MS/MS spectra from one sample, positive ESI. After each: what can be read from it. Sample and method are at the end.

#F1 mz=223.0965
115.0579 7
135.0803 34 C9H11O+
147.0764 7
163.0753 82 C10H11O2+
164.0765 9
180.0778 10
181.0839 11 C10H13O3+
191.0702 71 C11H11O3+
192.0718 10
223.0968 100 precursor
Assignment: The ion is C12H15O4+. Estimated probability 0.99. RT = 2.8 min

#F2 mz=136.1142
87.9020 7
104.0473 5
106.0634 5 C7H8N+
107.0679 5
120.0819 16 C8H10N+
121.0886 57
122.0888 8
136.1122 100 precursor
Assignment: The ion is C9H14N+. Estimated probability 0.92. RT = 10.6 min

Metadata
Organism: Cyanobacteria
Acquired on: maXis
Study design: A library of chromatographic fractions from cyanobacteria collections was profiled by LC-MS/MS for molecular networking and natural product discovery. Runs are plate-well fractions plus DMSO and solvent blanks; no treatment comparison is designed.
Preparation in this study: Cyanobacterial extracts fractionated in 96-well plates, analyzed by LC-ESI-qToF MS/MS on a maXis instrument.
Method: LC-ESI-qToF MS/MS, maXis
Study: Cyanobacteria
MassIVE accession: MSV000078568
